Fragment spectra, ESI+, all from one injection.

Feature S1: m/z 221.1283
57.0702: 34; 107.0856: 25; 109.1012: 33
111.0805: 51 = C7H11O+ (loss of C5H6N2O); 119.0857: 29; 120.0808: 48 = C8H10N+ (loss of C4H7NO2)
121.0650: 24; 137.0963: 61 = C9H13O+ (loss of C3H4N2O); 138.0788: 26
147.0805: 26; 153.0909: 36; 161.0961: 90 = C11H13O+ (loss of CH4N2O)
165.0911: 74 = C10H13O2+ (loss of C2H4N2); 175.0759: 30; 175.0867: 71 = C10H11N2O+ (loss of C2H6O)
175.1229: 43 = C11H15N2+ (loss of CH2O2); 175.1481: 48; 189.1024: 31
193.1588: 103; 203.0815: 56; 203.1179: 1000 = C12H15N2O+ (loss of H2O)
221.1281: 967 = precursor
Interpretation: C12H17N2O2+; most likely C12H16N2O2 as [M+H]+. No structure assigned. Estimated probability 0.90. Eluted at 459 s.

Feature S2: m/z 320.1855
80.0375: 15; 80.0465: 14; 114.0914: 206 = C6H12NO+
116.0705: 14 = C5H10NO2+; 120.0803: 20 = C8H10N+; 202.1230: 25 = C13H16NO+ (loss of C5H10O3)
202.1582: 21 = C14H20N+ (loss of C4H6O4); 230.1167: 18 = C14H16NO2+ (loss of C4H10O2); 230.1541: 334 = C15H20NO+ (loss of C3H6O3)
240.1375: 17 = C16H18NO+ (loss of C2H8O3); 248.1269: 14; 256.1328: 21 = C16H18NO2+ (loss of C2H8O2)
258.1490: 167 = C16H20NO2+ (loss of C2H6O2); 274.1066: 23; 276.1592: 73 = C16H22NO3+ (loss of C2H4O)
292.1176: 14; 302.1005: 21; 302.1153: 83
302.1390: 57; 302.1745: 15 = C18H24NO3+ (loss of H2O); 303.1331: 19
320.1844: 1000 = precursor
Interpretation: Ion formula C18H26NO4+; adduct and structure open. Estimated probability 0.98. Eluted at 461 s.

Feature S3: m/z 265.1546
72.0808: 80 = C4H10N+ (loss of C10H11NO3); 120.0808: 737 = C8H10N+ (loss of C6H11NO3); 147.0805: 36 = C10H11O+ (loss of C4H10N2O2)
159.0804: 31 = C11H11O+ (loss of C3H10N2O2); 163.1117: 48 = C11H15O+ (loss of C3H6N2O2); 174.0915: 132 = C11H12NO+ (loss of C3H9NO2)
203.1177: 92 = C12H15N2O+ (loss of C2H6O2); 205.0971: 34 = C11H13N2O2+ (loss of C3H8O); 219.1014: 35 = C13H15O3+ (loss of CH6N2)
219.1128: 96 = C12H15N2O2+ (loss of C2H6O); 219.1494: 60 = C13H19N2O+ (loss of CH2O2); 220.0972: 40 = C12H14NO3+ (loss of C2H7N)
221.1284: 49 = C12H17N2O2+ (loss of C2H4O); 229.0972: 245; 233.0918: 66
237.1231: 37 = C12H17N2O3+ (loss of C2H4); 247.0356: 31; 247.1076: 720
247.1441: 231 = C14H19N2O2+ (loss of H2O); 248.0920: 68; 248.1279: 36 = C14H18NO3+ (loss of NH3)
265.1537: 1000 = precursor
Interpretation: C14H21N2O3+; most likely C14H20N2O3 as [M+H]+. No structure assigned. Class: Carboxylic acids and derivatives. Estimated probability 0.96. Eluted at 456 s.

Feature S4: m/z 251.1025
59.0494: 51 = C3H7O+ (loss of C9H8N2O3); 86.0967: 29; 88.0394: 1000 = C3H6NO2+ (loss of C9H9NO2)
98.9843: 40; 117.0910: 21; 120.0809: 114 = C8H10N+ (loss of C4H5NO4)
139.0390: 39; 146.0602: 204 = C9H8NO+ (loss of C3H7NO3); 164.0707: 282 = C9H10NO2+ (loss of C3H5NO2)
205.0857: 31; 205.0971: 45 = C11H13N2O2+ (loss of CH2O2); 205.1336: 27
206.0811: 25; 206.1174: 27; 215.0817: 74 = C12H11N2O2+ (loss of 2 H2O)
215.1180: 166; 219.0763: 26; 233.0922: 409 = C12H13N2O3+ (loss of H2O)
233.1286: 203; 234.0761: 24; 234.1125: 26
251.1025: 758 = precursor
Interpretation: Ion formula C12H15N2O4+; adduct and structure open. Estimated probability 0.99. Eluted at 447 s.

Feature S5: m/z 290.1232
84.0442: 35; 86.0962: 26; 96.0442: 32
98.0602: 60 = C5H8NO+ (loss of C7H12O6); 114.0909: 27; 120.0803: 37
126.0550: 177 = C6H8NO2+ (loss of C6H12O5); 127.0385: 31; 138.0551: 1000 = C7H8NO2+ (loss of C5H12O5)
144.0656: 255 = C6H10NO3+ (loss of C6H10O4); 168.0656: 255 = C8H10NO3+ (loss of C4H10O4); 186.0762: 175 = C8H12NO4+ (loss of C4H8O3)
216.1008: 29; 217.8300: 26; 230.1172: 29
244.0962: 26; 244.1325: 27; 272.0543: 34
272.0732: 150; 272.0908: 75; 272.1245: 58
272.1632: 36
Interpretation: Ion formula C12H20NO7+; adduct and structure open. Class: Organooxygen compounds. Estimated probability 1.00. Eluted at 459 s.

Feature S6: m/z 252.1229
86.0965: 59 = C5H12N+ (loss of C8H6O4); 113.0596: 33; 164.1069: 32
176.1070: 50 = C11H14NO+ (loss of C2H4O3); 178.0858: 34; 188.1070: 34
192.0652: 38 = C10H10NO3+ (loss of C3H8O); 192.1020: 64 = C11H14NO2+ (loss of C2H4O2); 206.0814: 80 = C11H12NO3+ (loss of C2H6O)
206.1177: 92 = C12H16NO2+ (loss of CH2O2); 208.1330: 39 = C12H18NO2+ (loss of CO2); 216.1021: 526 = C13H14NO2+ (loss of 2 H2O)
220.0612: 42; 220.0972: 126 = C12H14NO3+ (loss of CH4O); 224.0916: 40 = C11H14NO4+ (loss of C2H4)
234.0393: 38; 234.0762: 128; 234.0956: 134
234.1125: 898 = C13H16NO3+ (loss of H2O); 234.1330: 31; 234.1483: 91
252.1226: 1000 = precursor
Interpretation: C13H18NO4+; most likely C13H17NO4 as [M+H]+. No structure assigned. Estimated probability 0.89. Eluted at 457 s.

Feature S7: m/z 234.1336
83.0492: 188 = C5H7O+ (loss of C5H13NO4); 84.0444: 99 = C4H6NO+ (loss of C6H14O4); 110.0601: 434 = C6H8NO+ (loss of C4H12O4)
111.0441: 296 = C6H7O2+ (loss of C4H13NO3); 114.0550: 143 = C5H8NO2+ (loss of C5H12O3); 125.0598: 144 = C7H9O2+ (loss of C3H11NO3)
126.0553: 172 = C6H8NO2+ (loss of C4H12O3); 128.0707: 497 = C6H10NO2+ (loss of C4H10O3); 142.0865: 324 = C7H12NO2+ (loss of C3H8O3)
143.0705: 146 = C7H11O3+ (loss of C3H9NO2); 152.0707: 527 = C8H10NO2+ (loss of C2H10O3); 170.0814: 619 = C8H12NO3+ (loss of C2H8O2)
174.1279: 100; 184.0970: 489 = C9H14NO3+ (loss of CH6O2); 188.1073: 113
202.1075: 1000 = C9H16NO4+ (loss of CH4O); 206.0815: 103; 206.1176: 99
216.0656: 115; 216.1024: 354; 216.1232: 101 = C10H18NO4+ (loss of H2O)
217.1073: 314 = C10H17O5+ (loss of NH3)
Interpretation: C10H20NO5+; most likely C10H19NO5 as [M+H]+. No structure assigned. Class: Organooxygen compounds. Estimated probability 0.93. Eluted at 452 s.

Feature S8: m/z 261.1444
70.0652: 37; 72.0809: 153 = C4H10N+ (loss of C7H11NO5); 84.0445: 262 = C4H6NO+ (loss of C7H15NO4)
86.0965: 644 = C5H12N+ (loss of C6H9NO5); 102.0552: 31; 120.0808: 31
130.0500: 159 = C5H8NO3+ (loss of C6H13NO2); 132.1020: 1000 = C6H14NO2+ (loss of C5H7NO3); 184.0972: 36
198.1125: 240 = C10H16NO3+ (loss of CH5NO2); 215.0818: 46; 215.1070: 44
215.1185: 43; 217.0974: 41; 229.0975: 32
233.0926: 36; 233.1288: 34; 243.0443: 35
243.0750: 68; 243.1129: 168; 244.1182: 233 = C11H18NO5+ (loss of NH3)
261.1452: 186 = precursor
Interpretation: C11H21N2O5+; most likely C11H20N2O5 as [M+H]+. No structure assigned. Class: Carboxylic acids and derivatives. Estimated probability 0.95. Eluted at 457 s.

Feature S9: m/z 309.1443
86.0964: 27 = C5H12N+; 120.0808: 157 = C8H10N+ (loss of C7H11NO5); 162.0762: 83 = C6H12NO4+ (loss of C9H9NO)
217.0854: 21 = C13H13O3+ (loss of C2H8N2O2); 221.0917: 29 = C11H13N2O3+ (loss of C4H8O2); 245.0804: 25 = C14H13O4+ (loss of CH8N2O)
246.1123: 22 = C14H16NO3+ (loss of CH5NO2); 247.1438: 35 = C14H19N2O2+ (loss of CH2O3); 249.1230: 25 = C13H17N2O3+ (loss of C2H4O2)
259.1070: 22 = C14H15N2O3+ (loss of CH6O2); 263.0892: 23; 263.1042: 36
263.1395: 42 = C14H19N2O3+ (loss of CH2O2); 264.1232: 26 = C14H18NO4+ (loss of CH3NO); 265.1177: 23 = C13H17N2O4+ (loss of C2H4O)
265.1542: 23 = C14H21N2O3+ (loss of CO2); 273.1244: 55 = C15H17N2O3+ (loss of 2 H2O); 277.1180: 49 = C14H17N2O4+ (loss of CH4O)
291.0981: 117; 291.1344: 225 = C15H19N2O4+ (loss of H2O); 292.1177: 48 = C15H18NO5+ (loss of NH3)
309.1440: 1000 = precursor
Interpretation: Ion formula C15H21N2O5+; adduct and structure open. Another ion of the same compound would help confirm this. Estimated probability 0.92. Eluted at 450 s.

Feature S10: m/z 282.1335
131.0492: 34 = C9H7O+ (loss of C5H13NO4); 149.0599: 49 = C9H9O2+ (loss of C5H11NO3); 176.1069: 33 = C11H14NO+ (loss of C3H6O4)
190.0861: 34 = C11H12NO2+ (loss of C3H8O3); 192.1019: 31 = C11H14NO2+ (loss of C3H6O3); 197.0445: 120 = C9H9O5+ (loss of C5H11N)
204.1021: 84 = C12H14NO2+ (loss of C2H6O3); 208.1335: 48 = C12H18NO2+ (loss of C2H2O3); 218.0813: 33 = C12H12NO3+ (loss of C2H8O2)
218.1175: 31 = C13H16NO2+ (loss of CH2O2 + H2O); 220.0968: 76 = C12H14NO3+ (loss of C2H6O2); 222.0760: 34 = C11H12NO4+ (loss of C3H8O)
232.0972: 58 = C13H14NO3+ (loss of CH6O2); 236.0914: 59 = C12H14NO4+ (loss of C2H6O); 236.1279: 96 = C13H18NO3+ (loss of CH2O2)
246.1115: 50; 250.0709: 41; 250.1067: 55 = C13H16NO4+ (loss of CH4O)
264.0871: 162; 264.1229: 569 = C14H18NO4+ (loss of H2O); 264.1591: 65
282.1334: 1000 = precursor
Interpretation: C14H20NO5+; most likely C14H19NO5 as [M+H]+. No structure assigned. Estimated probability 0.87. Eluted at 461 s.

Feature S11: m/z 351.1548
215.1068: 21 = C14H15O2+ (loss of C3H8N2O4); 217.0858: 25 = C13H13O3+ (loss of C4H10N2O3); 259.0948: 27
273.1241: 29 = C15H17N2O3+ (loss of C2H6O3); 287.0882: 26; 287.1272: 19
289.1556: 35 = C16H21N2O3+ (loss of CH2O3); 291.0966: 21; 291.1337: 33 = C15H19N2O4+ (loss of C2H4O2)
301.1183: 51 = C16H17N2O4+ (loss of CH6O2); 305.0994: 20; 305.1134: 39 = C15H17N2O5+ (loss of C2H6O)
305.1506: 28 = C16H21N2O4+ (loss of CH2O2); 307.1656: 20 = C16H23N2O4+ (loss of CO2); 315.0862: 19
315.1363: 41; 319.1286: 70 = C16H19N2O5+ (loss of CH4O); 333.1076: 94
333.1453: 229 = C17H21N2O5+ (loss of H2O); 333.1822: 19; 334.1286: 21 = C17H20NO6+ (loss of NH3)
351.1553: 1000 = precursor
Interpretation: Ion formula C17H23N2O6+; adduct and structure open. Estimated probability 0.99. Eluted at 463 s.

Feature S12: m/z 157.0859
55.0545: 58; 67.0544: 28; 69.0700: 205
79.0543: 220 = C6H7+ (loss of C2H6O3); 81.0700: 55 = C6H9+ (loss of C2H4O3); 83.0492: 44
83.0856: 49 = C6H11+ (loss of C2H2O3); 93.0700: 576 = C7H9+ (loss of CH2O2 + H2O); 95.0492: 27 = C6H7O+ (loss of C2H6O2)
95.0856: 75 = C7H11+ (loss of CH2O3); 97.0287: 22; 97.0649: 608 = C6H9O+ (loss of C2H4O2)
97.1013: 105; 111.0442: 27 = C6H7O2+ (loss of C2H6O); 111.0805: 546 = C7H11O+ (loss of CH2O2)
111.1169: 64; 121.0649: 210 = C8H9O+ (loss of 2 H2O); 121.1013: 92
125.0233: 21; 139.0755: 1000 = C8H11O2+ (loss of H2O); 139.1119: 140
157.0861: 157 = precursor
Interpretation: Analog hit: Terrein | CC=CC1=CC(=O)C(O)C1O | [M+H]+ | delta +2.0157 | +H2. Formula C8H12O3, [M+H]+. The link is tentative. Eluted at 462 s.

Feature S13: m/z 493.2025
70.0652: 28; 81.0337: 23; 84.0445: 48 = C4H6NO+
96.0444: 29; 97.0284: 18; 98.0601: 42 = C5H8NO+
110.0599: 22; 126.0550: 240 = C6H8NO2+; 127.0391: 25
138.0551: 1000 = C7H8NO2+; 144.0656: 207 = C6H10NO3+; 168.0656: 429 = C8H10NO3+
181.0497: 33; 186.0762: 364 = C8H12NO4+; 199.0600: 34
204.0869: 618 = C8H14NO5+; 285.1445: 39; 290.1234: 39
309.8779: 16; 429.0847: 18; 475.1337: 40
475.1677: 26
Interpretation: C20H33N2O12+; most likely C20H32N2O12 as [M+H]+. No structure assigned. Class: Organooxygen compounds. Estimated probability 0.93. Eluted at 447 s.

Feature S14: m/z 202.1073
83.0492: 201 = C5H7O+ (loss of C4H9NO3); 84.0444: 233 = C4H6NO+ (loss of C5H10O3); 98.0601: 172 = C5H8NO+ (loss of C4H8O3)
99.0441: 178 = C5H7O2+ (loss of C4H9NO2); 110.0601: 345 = C6H8NO+ (loss of C3H8O3); 111.0441: 420 = C6H7O2+ (loss of C3H9NO2)
111.0553: 150; 121.0650: 154 = C8H9O+ (loss of CH7NO3); 124.0758: 249 = C7H10NO+ (loss of C2H6O3)
125.0598: 320 = C7H9O2+ (loss of C2H7NO2); 126.0550: 236 = C6H8NO2+ (loss of C3H8O2); 128.0706: 751 = C6H10NO2+ (loss of C3H6O2)
140.0707: 183 = C7H10NO2+ (loss of C2H6O2); 142.0863: 454 = C7H12NO2+ (loss of C2H4O2); 143.0701: 187 = C7H11O3+ (loss of C2H5NO)
149.0598: 354 = C9H9O2+ (loss of 2 H2O + NH3); 152.0706: 369 = C8H10NO2+ (loss of CH6O2); 167.0704: 187 = C9H11O3+ (loss of H2O + NH3)
170.0813: 729 = C8H12NO3+ (loss of CH4O); 184.0970: 364 = C9H14NO3+ (loss of H2O); 185.0808: 809 = C9H13O4+ (loss of NH3)
202.1074: 1000 = precursor
Interpretation: Ion formula C9H16NO4+; adduct and structure open. Estimated probability 1.00. Eluted at 446 s.

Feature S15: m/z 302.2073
70.0653: 149 = C4H8N+; 72.0809: 568 = C4H10N+; 84.0808: 77 = C5H10N+
86.0965: 1000 = C5H12N+; 98.0601: 77 = C5H8NO+; 102.0914: 169 = C5H12NO+
123.1167: 78 = C9H15+ (loss of C5H13N3O4); 130.0866: 134 = C6H12NO2+ (loss of C8H16N2O2); 156.1134: 124 = C7H14N3O+ (loss of C7H14O3)
171.1493: 362 = C9H19N2O+ (loss of C5H9NO3); 172.1080: 186 = C7H14N3O2+ (loss of C7H14O2); 185.1649: 758 = C10H21N2O+ (loss of C4H7NO3)
189.1234: 234 = C8H17N2O3+ (loss of C6H11NO); 199.1441: 218 = C10H19N2O2+ (loss of C4H9NO2); 210.0757: 95
213.1598: 472 = C11H21N2O2+ (loss of C3H7NO2); 228.1231: 68 = C11H18NO4+ (loss of C3H10N2); 242.1385: 71 = C12H20NO4+ (loss of C2H8N2)
267.0866: 69; 284.1120: 98; 284.1490: 107
285.1924: 178
Interpretation: C14H28N3O4+; most likely C14H27N3O4 as [M+H]+. No structure assigned. Estimated probability 0.99. Eluted at 452 s.
Possible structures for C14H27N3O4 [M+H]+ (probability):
  Leu-Val-Ala, CC(C)CC(N)C(=O)NC(C(=O)NC(C)C(=O)O)C(C)C (7%)
  Ile-Val-Ala, CCC(C)C(N)C(=O)NC(C(=O)NC(C)C(=O)O)C(C)C (4%)
  Val-Leu-Ala, CC(C)CC(NC(=O)C(N)C(C)C)C(=O)NC(C)C(=O)O (3%)
  other (86%)

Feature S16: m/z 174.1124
69.0700: 37; 79.0543: 67 = C6H7+ (loss of C2H9NO3); 93.0700: 258 = C7H9+ (loss of CH7NO3)
97.0649: 259 = C6H9O+ (loss of C2H7NO2); 110.1048: 35; 111.0805: 336 = C7H11O+ (loss of CH5NO2)
114.0550: 32; 114.0915: 138; 121.0648: 66 = C8H9O+ (loss of 2 H2O + NH3)
128.0787: 119; 132.0656: 29; 139.0754: 975 = C8H11O2+ (loss of H2O + NH3)
139.1118: 63; 146.0601: 131; 146.0966: 67
156.0115: 27; 156.0657: 27; 156.0811: 50
156.1022: 31; 157.0860: 1000 = C8H13O3+ (loss of NH3); 157.1226: 32
174.1125: 90 = precursor
Interpretation: Ion formula C8H16NO3+; adduct and structure open. Estimated probability 1.00. Eluted at 456 s.

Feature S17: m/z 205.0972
87.0441: 715; 89.0597: 16; 99.0439: 15
105.0336: 34; 111.0441: 17; 113.0596: 15
115.0388: 16; 118.0651: 21 = C8H8N+ (loss of C3H5NO2); 127.0390: 14
132.0808: 25 = C9H10N+ (loss of C2H3NO2); 144.0809: 69 = C10H10N+ (loss of CH3NO2); 146.0601: 408 = C9H8NO+ (loss of C2H5NO)
149.0234: 86; 159.0807: 13; 159.0918: 55 = C10H11N2+ (loss of CH2O2)
163.1118: 18; 169.0495: 16; 170.0600: 22 = C11H8NO+ (loss of H2O + NH3)
187.0865: 16; 187.1113: 15; 188.0706: 1000 = C11H10NO2+ (loss of NH3)
205.0972: 356 = precursor
Interpretation: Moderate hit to Tryptophan, NC(Cc1c[nH]c2ccccc12)C(=O)O; C11H12N2O2 as [M+H]+. The formula is firmer than the structure. The spectrum does not separate it from O=C(O)CNCc1c[nH]c2ccccc12. Compound class: Organoheterocyclic compounds > Indoles and derivatives. Eluted at 448 s.

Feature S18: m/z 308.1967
84.0446: 54 = C4H6NO+; 84.0808: 1000 = C5H10N+; 101.1073: 91 = C5H13N2+
120.0809: 563 = C8H10N+ (loss of C8H16N2O3); 129.1023: 508 = C6H13N2O+ (loss of C10H13NO2); 140.0707: 78 = C7H10NO2+ (loss of C9H16N2O)
144.0656: 224 = C6H10NO3+ (loss of C10H16N2); 161.0920: 284 = C6H13N2O3+ (loss of C10H13N); 180.1018: 114 = C10H14NO2+ (loss of C6H12N2O)
191.1179: 103 = C11H15N2O+ (loss of C5H11NO2); 219.1124: 102 = C12H15N2O2+ (loss of C4H11NO); 244.0971: 56
262.1059: 100; 263.1392: 52 = C14H19N2O3+ (loss of C2H7N); 264.1232: 53
290.0642: 65; 290.1011: 258; 290.1206: 90
290.1393: 143; 290.1758: 94; 291.1345: 153
291.1707: 191 = C16H23N2O3+ (loss of NH3)
Interpretation: C16H26N3O3+; most likely C16H25N3O3 as [M+H]+. No structure assigned. Class: Carboxylic acids and derivatives. Estimated probability 0.97. Eluted at 456 s.
Possible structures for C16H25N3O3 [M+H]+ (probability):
  COC(=O)C(Cc1ccccc1)NC(=O)C(N)CCCCN (44%)
  2-[[(2R)-2,6-diaminohexanoyl]amino]-4-phenylbutanoic acid, NCCCCC(N)C(=O)NC(CCc1ccccc1)C(=O)O (3%)
  other (53%)

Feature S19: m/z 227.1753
69.0699: 10 = C5H9+ (loss of C7H14N2O2); 96.0808: 77 = C6H10N+ (loss of C6H13NO2); 97.0647: 6
113.1074: 16 = C6H13N2+ (loss of C6H10O2); 114.0914: 149 = C6H12NO+ (loss of C6H11NO); 121.1012: 6
209.0810: 7; 209.1649: 180 = C12H21N2O+ (loss of H2O); 227.1754: 1000 = precursor
Interpretation: Ion formula C12H23N2O2+; adduct and structure open. Estimated probability 0.99. Eluted at 455 s.

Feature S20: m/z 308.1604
84.0445: 67 = C4H6NO+; 84.0808: 217 = C5H10N+; 120.0808: 1000 = C8H10N+ (loss of C7H12N2O4)
129.1022: 99 = C6H13N2O+ (loss of C9H9NO3); 131.0490: 47 = C9H7O+ (loss of C6H15N3O3); 138.1277: 67
144.0656: 574 = C6H10NO3+ (loss of C9H12N2O); 161.0921: 796 = C6H13N2O3+ (loss of C9H9NO); 165.1025: 54 = C9H13N2O+ (loss of C6H9NO3)
191.1178: 70 = C11H15N2O+ (loss of C4H7NO3); 234.1117: 44; 244.0961: 45
246.1115: 47; 248.0910: 47; 262.1064: 84
274.1063: 49; 290.1011: 182; 290.1194: 75
290.1383: 127; 290.1752: 100; 291.1342: 245 = C15H19N2O4+ (loss of NH3)
308.1647: 240
Interpretation: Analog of Phe-Gln (NC(=O)CCC(NC(=O)C(N)Cc1ccccc1)C(=O)O); mass difference +14.0157, +CH2. Ion C15H22N3O4+, neutral C15H21N3O4. Treat the relationship as a lead only. Eluted at 458 s.

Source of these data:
Listed for the study as a whole: Synechococcus, environmental samples
Instrument: Q Exactive HF
Study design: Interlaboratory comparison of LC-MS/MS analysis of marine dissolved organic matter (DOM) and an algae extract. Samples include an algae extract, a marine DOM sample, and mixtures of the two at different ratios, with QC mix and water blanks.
Preparation in this study: Extracts analysed by reversed-phase LC-MS/MS on a Q Exactive HF in positive mode; triplicate injections.
Sample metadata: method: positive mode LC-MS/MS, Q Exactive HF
Dataset: DOM Interlab-LCMS 2021 - Lab24
Tags: InterLab Study, DOM
